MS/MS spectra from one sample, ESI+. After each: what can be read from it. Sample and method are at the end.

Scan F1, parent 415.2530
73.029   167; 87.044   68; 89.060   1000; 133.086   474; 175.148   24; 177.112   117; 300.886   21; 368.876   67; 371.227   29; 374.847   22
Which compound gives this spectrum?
Formula C18H38O10, ion [M+H]+. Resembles Nonaethylene glycol (OCCOCCOCCOCCOCCOCCOCCOCCOCCO) but not peak for peak; possibly an isomer. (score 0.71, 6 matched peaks). Retention time: 377 s.
Annotated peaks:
  87.044 C4H7O2+
  89.060 C4H9O2+
  133.086 C6H13O3+
  177.112 C8H17O4+
  371.227 C16H35O9+ loss of C2H4O

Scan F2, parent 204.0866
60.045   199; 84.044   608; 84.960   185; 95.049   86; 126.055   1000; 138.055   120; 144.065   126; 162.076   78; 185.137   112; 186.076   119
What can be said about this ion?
Composition C8H14NO5+; not identified further. Retention time: 37 s.
Annotated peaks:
  60.045 C2H6NO+
  84.044 C4H6NO+
  95.049 C6H7O+
  126.055 C6H8NO2+ loss of C2H6O3
  138.055 C7H8NO2+ loss of CH6O3
  144.065 C6H10NO3+ loss of C2H4O2
  162.076 C6H12NO4+ loss of C2H2O
  186.076 C8H12NO4+ loss of H2O

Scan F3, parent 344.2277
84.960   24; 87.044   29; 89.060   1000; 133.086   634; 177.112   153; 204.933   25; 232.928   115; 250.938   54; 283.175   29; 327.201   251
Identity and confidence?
Best structure, with high confidence: heptaethylene glycol, OCCOCCOCCOCCOCCOCCOCCO (C14H30O8, [M+NH4]+). Class: Organooxygen compounds. Retention time: 348 s.
Chance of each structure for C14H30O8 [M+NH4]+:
  heptaethylene glycol, OCCOCCOCCOCCOCCOCCOCCO, p=0.96
  not listed, p=0.04
Annotated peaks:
  89.060 C4H9O2+ (*CCOCCO)
  133.086 C6H13O3+ (*CCOCCOCCO)
  177.112 C8H17O4+ (*CCOCCOCCOCCO)
  327.201 C14H31O8+ loss of NH3

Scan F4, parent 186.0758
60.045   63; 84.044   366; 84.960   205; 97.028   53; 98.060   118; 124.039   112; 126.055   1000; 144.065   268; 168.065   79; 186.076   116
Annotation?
Composition C8H12NO4+; not identified further. Retention time: 36 s.
Chance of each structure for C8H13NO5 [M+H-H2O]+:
  CC(=O)NC1C2OCC(O2)C(O)C1O, p=0.17
  not listed, p=0.83
Annotated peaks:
  60.045 C2H6NO+
  84.044 C4H6NO+
  97.028 C5H5O2+ loss of C3H7NO2
  98.060 C5H8NO+ loss of C3H4O3
  124.039 C6H6NO2+ loss of C2H6O2
  126.055 C6H8NO2+ loss of C2H4O2
  144.065 C6H10NO3+ loss of C2H2O
  168.065 C8H10NO3+ loss of H2O
  186.076 C8H12NO4+ precursor

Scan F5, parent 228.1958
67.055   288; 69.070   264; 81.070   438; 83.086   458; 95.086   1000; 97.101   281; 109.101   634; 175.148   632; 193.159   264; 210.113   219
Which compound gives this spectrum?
Composition C13H26NO2+; not identified further. Class: Fatty Acyls. Retention time: 281 s.
Annotated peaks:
  67.055 C5H7+
  69.070 C5H9+
  81.070 C6H9+
  83.086 C6H11+
  95.086 C7H11+
  97.101 C7H13+
  109.101 C8H13+
  175.148 C13H19+ loss of 2 H2O + NH3
  193.159 C13H21O+ loss of H2O + NH3

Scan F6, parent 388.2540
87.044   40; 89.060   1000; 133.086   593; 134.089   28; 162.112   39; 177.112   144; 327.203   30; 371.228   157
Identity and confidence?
Best structure, with high confidence: Octaethylene glycol, OCCOCCOCCOCCOCCOCCOCCOCCO (C16H34O9, [M+NH4]+). Retention time: 404 s.
Chance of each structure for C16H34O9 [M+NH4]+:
  Octaethylene glycol, OCCOCCOCCOCCOCCOCCOCCOCCO, p=0.90
  not listed, p=0.10
Annotated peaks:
  89.060 C4H9O2+ (*CCOCCO)
  133.086 C6H13O3+ (*CCOCCOCCO)
  177.112 C8H17O4+ (*CCOCCOCCOCCO)
  371.228 C16H35O9+ loss of NH3

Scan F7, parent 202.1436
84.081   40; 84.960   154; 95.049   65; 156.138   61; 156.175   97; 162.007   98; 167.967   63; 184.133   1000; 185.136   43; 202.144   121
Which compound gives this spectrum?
Composition C10H20NO3+; not identified further. Retention time: 266 s.
Annotated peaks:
  84.081 C5H10N+
  95.049 C6H7O+
  156.138 C9H18NO+ loss of CH2O2
  184.133 C10H18NO2+ loss of H2O
  202.144 C10H20NO3+ precursor

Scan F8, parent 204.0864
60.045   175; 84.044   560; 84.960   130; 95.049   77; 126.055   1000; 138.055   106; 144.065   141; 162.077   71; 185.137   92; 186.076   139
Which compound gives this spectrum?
Composition C8H14NO5+; not identified further. Retention time: 7 s.
Annotated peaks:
  60.045 C2H6NO+
  84.044 C4H6NO+
  95.049 C6H7O+
  126.055 C6H8NO2+ loss of C2H6O3
  138.055 C7H8NO2+ loss of CH6O3
  144.065 C6H10NO3+ loss of C2H4O2
  162.077 C6H12NO4+ loss of C2H2O
  186.076 C8H12NO4+ loss of H2O

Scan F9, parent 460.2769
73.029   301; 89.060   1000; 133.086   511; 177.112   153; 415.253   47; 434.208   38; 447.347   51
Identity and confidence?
Ion C19H42NO11+, likely [M+NH4]+ of C19H38O11; structure open. Class: Carboxylic acids and derivatives. Retention time: 176 s.
Chance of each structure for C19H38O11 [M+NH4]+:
  O=COCCOCCOCCOCCOCCOCCOCCOCCOCCO (in silico), p=0.21
  not listed, p=0.79
Annotated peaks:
  73.029 C3H5O2+
  89.060 C4H9O2+
  133.086 C6H13O3+
  177.112 C8H17O4+
  415.253 C18H39O10+ loss of CH3NO

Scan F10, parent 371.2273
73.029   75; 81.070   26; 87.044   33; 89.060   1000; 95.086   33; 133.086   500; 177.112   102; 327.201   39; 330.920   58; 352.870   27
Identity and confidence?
Best structure, with high confidence: Octaethylene glycol, OCCOCCOCCOCCOCCOCCOCCOCCO (C16H34O9, [M+H]+). Class: Organooxygen compounds. Retention time: 11 s.
Chance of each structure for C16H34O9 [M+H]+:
  Octaethylene glycol, OCCOCCOCCOCCOCCOCCOCCOCCO, p=0.90
  not listed, p=0.10
Annotated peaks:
  73.029 C3H5O2+
  89.060 C4H9O2+ (*CCOCCO)
  133.086 C6H13O3+ (*CCOCCOCCO)
  177.112 C8H17O4+ (*CCOCCOCCOCCO)

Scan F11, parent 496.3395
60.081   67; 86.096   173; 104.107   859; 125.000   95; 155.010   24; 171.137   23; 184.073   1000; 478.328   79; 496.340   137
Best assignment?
[M+H]+ of LPC 16:0, C24H50NO7P (rule-based lipid annotation). The spectrum gives chain length, not branching or attachment site. Retention time: 372 s.
Annotated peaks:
  60.081 C3H10N+
  86.096 C5H12N+
  104.107 C5H14NO+
  125.000 C2H6O4P+
  184.073 C5H15NO4P+
  478.328 C24H49NO6P+ loss of H2O
  496.340 C24H51NO7P+ precursor

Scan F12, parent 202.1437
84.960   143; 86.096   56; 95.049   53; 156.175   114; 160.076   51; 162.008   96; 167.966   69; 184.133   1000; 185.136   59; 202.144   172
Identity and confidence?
Composition C10H20NO3+; not identified further. Retention time: 308 s.
Annotated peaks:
  86.096 C5H12N+
  95.049 C6H7O+
  184.133 C10H18NO2+ loss of H2O
  202.144 C10H20NO3+ precursor

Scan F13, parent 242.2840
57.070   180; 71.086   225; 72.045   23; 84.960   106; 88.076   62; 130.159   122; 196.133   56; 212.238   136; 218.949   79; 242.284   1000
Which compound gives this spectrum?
Composition C16H36N+; not identified further. Class: Organonitrogen compounds. Retention time: 347 s.
Annotated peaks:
  57.070 C4H9+
  71.086 C5H11+
  130.159 C8H20N+
  212.238 C14H30N+ loss of C2H6
  242.284 C16H36N+ precursor

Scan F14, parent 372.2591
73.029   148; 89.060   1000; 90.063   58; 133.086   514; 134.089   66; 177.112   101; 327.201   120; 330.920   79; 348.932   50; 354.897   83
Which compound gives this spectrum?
Ion C16H38NO8+, likely [M+NH4]+ of C16H34O8; structure open. Retention time: 67 s.
Chance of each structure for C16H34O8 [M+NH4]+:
  CCOCCOCCOCCOCCOCCOCCOCCO, p=0.30
  not listed, p=0.70
Annotated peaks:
  73.029 C3H5O2+
  89.060 C4H9O2+
  133.086 C6H13O3+
  177.112 C8H17O4+
  327.201 C14H31O8+ loss of C2H7N

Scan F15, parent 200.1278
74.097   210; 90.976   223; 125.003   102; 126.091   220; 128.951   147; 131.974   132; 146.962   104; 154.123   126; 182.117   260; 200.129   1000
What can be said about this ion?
Composition C10H18NO3+; not identified further. Retention time: 405 s.
Annotated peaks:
  74.097 C4H12N+
  126.091 C7H12NO+ loss of C3H6O2
  154.123 C9H16NO+ loss of CH2O2
  182.117 C10H16NO2+ loss of H2O
  200.129 C10H18NO3+ precursor

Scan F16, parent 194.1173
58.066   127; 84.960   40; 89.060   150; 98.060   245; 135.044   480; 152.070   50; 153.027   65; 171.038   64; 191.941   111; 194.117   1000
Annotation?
Composition C11H16NO2+; not identified further. Retention time: 52 s.
Chance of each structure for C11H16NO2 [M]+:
  C[N+](C)(C)CC(=O)c1ccc(O)cc1 (in silico), p=0.06
  (4-carboxyphenyl)methyl-trimethylazanium, C[N+](C)(C)Cc1ccc(C(=O)O)cc1, p=0.04
  not listed, p=0.90
Annotated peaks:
  58.066 C3H8N+
  98.060 C5H8NO+ loss of C6H8O
  135.044 C8H7O2+ loss of C3H9N
  152.070 C8H10NO2+ loss of C3H6
  194.117 C11H16NO2+ precursor

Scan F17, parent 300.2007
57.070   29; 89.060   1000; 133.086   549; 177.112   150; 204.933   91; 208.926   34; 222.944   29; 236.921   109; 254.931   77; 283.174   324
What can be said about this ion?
Best structure, with high confidence: Hexaethylene glycol, OCCOCCOCCOCCOCCOCCO (C12H26O7, [M+NH4]+). Class: Organooxygen compounds. Retention time: 326 s.
Chance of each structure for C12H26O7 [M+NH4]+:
  Hexaethylene glycol, OCCOCCOCCOCCOCCOCCO, p=0.92
  not listed, p=0.08
Annotated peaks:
  89.060 C4H9O2+ (*CCOCCO)
  133.086 C6H13O3+ (*CCOCCOCCO)
  283.174 C12H27O7+ loss of NH3

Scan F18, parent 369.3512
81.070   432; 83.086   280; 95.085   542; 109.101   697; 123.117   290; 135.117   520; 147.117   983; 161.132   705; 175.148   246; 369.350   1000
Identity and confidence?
Composition C27H45+; not identified further. Class: Steroids and steroid derivatives. Retention time: 102 s.
Annotated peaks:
  81.070 C6H9+
  83.086 C6H11+
  95.085 C7H11+
  109.101 C8H13+
  123.117 C9H15+
  135.117 C10H15+
  147.117 C11H15+
  161.132 C12H17+
  175.148 C13H19+
  369.350 C27H45+ precursor

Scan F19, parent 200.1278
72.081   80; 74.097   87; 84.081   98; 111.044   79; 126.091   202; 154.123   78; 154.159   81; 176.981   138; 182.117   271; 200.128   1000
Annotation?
Composition C10H18NO3+; not identified further. Retention time: 17 s.
Annotated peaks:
  72.081 C4H10N+
  74.097 C4H12N+
  84.081 C5H10N+
  111.044 C6H7O2+ loss of C4H11NO
  126.091 C7H12NO+ loss of C3H6O2
  154.123 C9H16NO+ loss of CH2O2
  182.117 C10H16NO2+ loss of H2O
  200.128 C10H18NO3+ precursor

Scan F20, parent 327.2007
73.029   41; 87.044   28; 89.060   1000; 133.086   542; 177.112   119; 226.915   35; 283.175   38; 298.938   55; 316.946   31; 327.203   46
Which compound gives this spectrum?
Best structure, with high confidence: heptaethylene glycol, OCCOCCOCCOCCOCCOCCOCCO (C14H30O8, [M+H]+). Class: Organooxygen compounds. Retention time: 300 s.
Chance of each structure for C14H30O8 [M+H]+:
  heptaethylene glycol, OCCOCCOCCOCCOCCOCCOCCO, p=0.99
  not listed, p=0.01
Annotated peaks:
  73.029 C3H5O2+
  89.060 C4H9O2+ (*CCOCCO)
  133.086 C6H13O3+ (*CCOCCOCCO)
  177.112 C8H17O4+ (*CCOCCOCCOCCO)
  327.203 C14H31O8+ precursor

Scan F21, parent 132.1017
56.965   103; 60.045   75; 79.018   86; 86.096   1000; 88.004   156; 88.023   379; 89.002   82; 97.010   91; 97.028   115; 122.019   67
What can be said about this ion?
Ion C6H14NO2+, likely [M+H]+ of C6H13NO2; structure open. Class: Carboxylic acids and derivatives. Retention time: 355 s.
Chance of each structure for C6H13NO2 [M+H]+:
  Leucine, CC(C)CC(N)C(=O)O, p=0.50
  Isoleucine, CCC(C)C(N)C(=O)O, p=0.08
  Norleucine, CCCCC(N)C(=O)O, p=0.03
  not listed, p=0.39
Annotated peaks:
  60.045 C2H6NO+ loss of C4H8O
  86.096 C5H12N+ loss of CH2O2

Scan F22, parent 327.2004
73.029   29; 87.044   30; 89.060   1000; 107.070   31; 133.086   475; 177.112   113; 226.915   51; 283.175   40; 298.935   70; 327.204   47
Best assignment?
Best structure, with high confidence: heptaethylene glycol, OCCOCCOCCOCCOCCOCCOCCO (C14H30O8, [M+H]+). Class: Organooxygen compounds. Retention time: 270 s.
Chance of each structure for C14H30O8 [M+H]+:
  heptaethylene glycol, OCCOCCOCCOCCOCCOCCOCCO, p=0.98
  not listed, p=0.02
Annotated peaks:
  89.060 C4H9O2+ (*CCOCCO)
  133.086 C6H13O3+ (*CCOCCOCCO)
  177.112 C8H17O4+ (*CCOCCOCCOCCO)
  283.175 C12H27O7+ loss of C2H4O
  327.204 C14H31O8+ precursor

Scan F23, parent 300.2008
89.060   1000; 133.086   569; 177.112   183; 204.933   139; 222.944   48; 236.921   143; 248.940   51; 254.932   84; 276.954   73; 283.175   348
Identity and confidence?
Best structure, with high confidence: Hexaethylene glycol, OCCOCCOCCOCCOCCOCCO (C12H26O7, [M+NH4]+). Class: Organooxygen compounds. Retention time: 296 s.
Chance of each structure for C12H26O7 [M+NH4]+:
  Hexaethylene glycol, OCCOCCOCCOCCOCCOCCO, p=0.90
  not listed, p=0.10
Annotated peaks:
  89.060 C4H9O2+ (*CCOCCO)
  133.086 C6H13O3+ (*CCOCCOCCO)
  283.175 C12H27O7+ loss of NH3

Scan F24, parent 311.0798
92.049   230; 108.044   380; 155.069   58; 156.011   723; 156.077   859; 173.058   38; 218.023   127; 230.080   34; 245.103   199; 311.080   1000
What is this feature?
[M+H]+, C12H14N4O4S, COc1cc(NS(=O)(=O)c2ccc(N)cc2)nc(OC)n1, Sulfadimethoxine [level 2] Ambiguous: Sulfadoxine (COc1ncnc(NS(=O)(=O)c2ccc(N)cc2)c1OC) fits too. Compound class: Benzenoids / Benzene and substituted derivatives. Retention time: 214 s.
Annotated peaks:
  92.049 C6H6N+
  108.044 C6H6NO+
  156.011 C6H6NO2S+
  156.077 C6H10N3O2+
  218.023 C6H8N3O4S+ loss of C6H7N
  245.103 C12H13N4O2+ loss of H2O2S
  311.080 C12H15N4O4S+ precursor

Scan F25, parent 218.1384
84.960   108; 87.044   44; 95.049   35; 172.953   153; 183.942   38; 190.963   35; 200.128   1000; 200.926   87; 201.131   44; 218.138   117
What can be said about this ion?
Composition C10H20NO4+; not identified further. Retention time: 335 s.
Annotated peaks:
  87.044 C4H7O2+
  200.128 C10H18NO3+ loss of H2O
  218.138 C10H20NO4+ precursor

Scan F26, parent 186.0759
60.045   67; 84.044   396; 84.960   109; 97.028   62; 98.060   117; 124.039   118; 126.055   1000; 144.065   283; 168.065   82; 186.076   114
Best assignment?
Composition C8H12NO4+; not identified further. Retention time: 5 s.
Chance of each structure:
  CC(=O)NC1C2OCC(O2)C(O)C1O as [M+H-H2O]+, p=0.06
  N-acetylglucosamine, CC(=O)NC1C(O)OC(CO)C(O)C1O as [M+H-2H2O]+, p=0.05
  CC(=O)NC1=CC(O)C(CO)OC1O as [M+H-H2O]+, p=0.03
  not listed, p=0.86
Annotated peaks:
  60.045 C2H6NO+
  84.044 C4H6NO+
  97.028 C5H5O2+ loss of C3H7NO2
  98.060 C5H8NO+ loss of C3H4O3
  124.039 C6H6NO2+ loss of C2H6O2
  126.055 C6H8NO2+ loss of C2H4O2
  144.065 C6H10NO3+ loss of C2H2O
  168.065 C8H10NO3+ loss of H2O
  186.076 C8H12NO4+ precursor

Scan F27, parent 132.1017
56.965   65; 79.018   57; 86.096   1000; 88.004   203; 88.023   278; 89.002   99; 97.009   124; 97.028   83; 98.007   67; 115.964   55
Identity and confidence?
Ion C6H14NO2+, likely [M+H]+ of C6H13NO2; structure open. Class: Carboxylic acids and derivatives. Retention time: 386 s.
Chance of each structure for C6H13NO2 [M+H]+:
  Leucine, CC(C)CC(N)C(=O)O, p=0.50
  Isoleucine, CCC(C)C(N)C(=O)O, p=0.08
  Norleucine, CCCCC(N)C(=O)O, p=0.03
  not listed, p=0.39
Annotated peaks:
  86.096 C5H12N+ loss of CH2O2

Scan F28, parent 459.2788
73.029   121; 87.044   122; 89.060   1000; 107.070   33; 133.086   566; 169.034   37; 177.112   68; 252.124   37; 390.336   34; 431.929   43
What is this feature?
Best structure, with high confidence: decaethylene glycol, OCCOCCOCCOCCOCCOCCOCCOCCOCCOCCO (C20H42O11, [M+H]+). Retention time: 44 s.
Chance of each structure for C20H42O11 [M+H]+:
  decaethylene glycol, OCCOCCOCCOCCOCCOCCOCCOCCOCCOCCO, p=0.91
  not listed, p=0.09
Annotated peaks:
  73.029 C3H5O2+
  87.044 C4H7O2+
  89.060 C4H9O2+ (*CCOCCO)
  133.086 C6H13O3+ (*CCOCCOCCO)
  177.112 C8H17O4+ (*CCOCCOCCOCCO)

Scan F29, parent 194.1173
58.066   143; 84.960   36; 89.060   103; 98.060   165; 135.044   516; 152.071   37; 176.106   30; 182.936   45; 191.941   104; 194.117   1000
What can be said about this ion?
Composition C11H16NO2+; not identified further. Retention time: 5 s.
Chance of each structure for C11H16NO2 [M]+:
  C[N+](C)(C)CC(=O)c1ccc(O)cc1 (in silico), p=0.06
  (4-carboxyphenyl)methyl-trimethylazanium, C[N+](C)(C)Cc1ccc(C(=O)O)cc1, p=0.04
  not listed, p=0.90
Annotated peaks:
  58.066 C3H8N+
  98.060 C5H8NO+ loss of C6H8O
  135.044 C8H7O2+ loss of C3H9N
  152.071 C8H10NO2+ loss of C3H6
  176.106 C11H14NO+ loss of H2O
  194.117 C11H16NO2+ precursor

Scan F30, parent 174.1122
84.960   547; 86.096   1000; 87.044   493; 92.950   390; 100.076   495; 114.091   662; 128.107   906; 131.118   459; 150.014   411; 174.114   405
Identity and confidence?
Ion C8H16NO3+, likely [M+H]+ of C8H15NO3; structure open. Retention time: 403 s.
Chance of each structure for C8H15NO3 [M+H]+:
  N-acetyl-l-leucine, CC(=O)NC(CC(C)C)C(=O)O, p=0.21
  N-Acetyl-allo-isoleucine, CCC(C)C(NC(C)=O)C(=O)O, p=0.04
  not listed, p=0.75
Annotated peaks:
  86.096 C5H12N+ loss of C3H4O3
  87.044 C4H7O2+ loss of C4H9NO
  100.076 C5H10NO+ loss of C3H6O2
  114.091 C6H12NO+ loss of C2H4O2
  128.107 C7H14NO+ loss of CH2O2
  174.114 C8H16NO3+ precursor

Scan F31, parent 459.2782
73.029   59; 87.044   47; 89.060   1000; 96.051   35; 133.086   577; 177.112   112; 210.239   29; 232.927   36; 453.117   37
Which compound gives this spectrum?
Best structure, with high confidence: decaethylene glycol, OCCOCCOCCOCCOCCOCCOCCOCCOCCOCCO (C20H42O11, [M+H]+). Class: Organooxygen compounds. Retention time: 74 s.
Chance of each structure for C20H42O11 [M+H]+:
  decaethylene glycol, OCCOCCOCCOCCOCCOCCOCCOCCOCCOCCO, p=0.92
  not listed, p=0.08
Annotated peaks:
  73.029 C3H5O2+
  87.044 C4H7O2+
  89.060 C4H9O2+ (*CCOCCO)
  133.086 C6H13O3+ (*CCOCCOCCO)
  177.112 C8H17O4+ (*CCOCCOCCOCCO)

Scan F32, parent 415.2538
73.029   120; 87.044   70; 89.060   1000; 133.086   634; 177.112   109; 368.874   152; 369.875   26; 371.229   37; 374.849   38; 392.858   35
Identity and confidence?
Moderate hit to Nonaethylene glycol, OCCOCCOCCOCCOCCOCCOCCOCCOCCO; C18H38O10 as [M+H]+. The formula is firmer than the structure. (Organic oxygen compounds / Organooxygen compounds). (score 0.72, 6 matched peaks). Retention time: 316 s.
Annotated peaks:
  87.044 C4H7O2+
  89.060 C4H9O2+
  133.086 C6H13O3+
  177.112 C8H17O4+
  371.229 C16H35O9+ loss of C2H4O

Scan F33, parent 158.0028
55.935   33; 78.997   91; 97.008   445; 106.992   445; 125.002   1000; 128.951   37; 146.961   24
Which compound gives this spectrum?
No annotation. Retention time: 126 s.

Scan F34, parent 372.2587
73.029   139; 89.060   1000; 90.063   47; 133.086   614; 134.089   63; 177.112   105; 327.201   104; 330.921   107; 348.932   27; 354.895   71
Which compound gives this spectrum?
Ion C16H38NO8+, likely [M+NH4]+ of C16H34O8; structure open. Class: Organooxygen compounds. Retention time: 102 s.
Chance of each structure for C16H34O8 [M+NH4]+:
  CCOCCOCCOCCOCCOCCOCCOCCO, p=0.30
  not listed, p=0.70
Annotated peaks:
  73.029 C3H5O2+
  89.060 C4H9O2+
  133.086 C6H13O3+
  177.112 C8H17O4+
  327.201 C14H31O8+ loss of C2H7N

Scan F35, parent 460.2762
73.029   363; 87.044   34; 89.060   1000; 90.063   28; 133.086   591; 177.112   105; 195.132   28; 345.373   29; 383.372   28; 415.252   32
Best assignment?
Ion C19H42NO11+, likely [M+NH4]+ of C19H38O11; structure open. Retention time: 13 s.
Chance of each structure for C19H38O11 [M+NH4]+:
  O=COCCOCCOCCOCCOCCOCCOCCOCCOCCO (in silico), p=0.21
  not listed, p=0.79
Annotated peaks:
  73.029 C3H5O2+
  89.060 C4H9O2+
  133.086 C6H13O3+
  177.112 C8H17O4+

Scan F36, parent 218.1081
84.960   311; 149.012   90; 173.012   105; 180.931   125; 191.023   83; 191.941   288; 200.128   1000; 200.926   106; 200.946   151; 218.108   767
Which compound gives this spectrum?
No confident match or formula. Retention time: 27 s.

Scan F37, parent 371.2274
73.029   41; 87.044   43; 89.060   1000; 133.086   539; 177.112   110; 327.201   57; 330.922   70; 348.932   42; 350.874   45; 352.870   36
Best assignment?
Best structure, with high confidence: Octaethylene glycol, OCCOCCOCCOCCOCCOCCOCCOCCO (C16H34O9, [M+H]+). Class: Organooxygen compounds. Retention time: 73 s.
Chance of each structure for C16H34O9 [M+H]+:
  Octaethylene glycol, OCCOCCOCCOCCOCCOCCOCCOCCO, p=0.90
  not listed, p=0.10
Annotated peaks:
  73.029 C3H5O2+
  87.044 C4H7O2+
  89.060 C4H9O2+ (*CCOCCO)
  133.086 C6H13O3+ (*CCOCCOCCO)
  177.112 C8H17O4+ (*CCOCCOCCOCCO)
  327.201 C14H31O8+ loss of C2H4O

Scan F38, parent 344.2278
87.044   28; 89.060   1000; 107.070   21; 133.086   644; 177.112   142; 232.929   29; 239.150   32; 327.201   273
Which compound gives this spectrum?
Best structure, with high confidence: heptaethylene glycol, OCCOCCOCCOCCOCCOCCOCCO (C14H30O8, [M+NH4]+). Class: Organooxygen compounds. Retention time: 16 s.
Chance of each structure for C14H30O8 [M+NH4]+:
  heptaethylene glycol, OCCOCCOCCOCCOCCOCCOCCO, p=0.96
  not listed, p=0.04
Annotated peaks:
  89.060 C4H9O2+ (*CCOCCO)
  133.086 C6H13O3+ (*CCOCCOCCO)
  177.112 C8H17O4+ (*CCOCCOCCOCCO)
  327.201 C14H31O8+ loss of NH3

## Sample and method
Acquired on: Q Exactive
Study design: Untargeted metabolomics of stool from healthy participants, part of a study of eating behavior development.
This injection: method: C18 RP-UHPLC, Q Exactive, positive mode; run type: blank
Data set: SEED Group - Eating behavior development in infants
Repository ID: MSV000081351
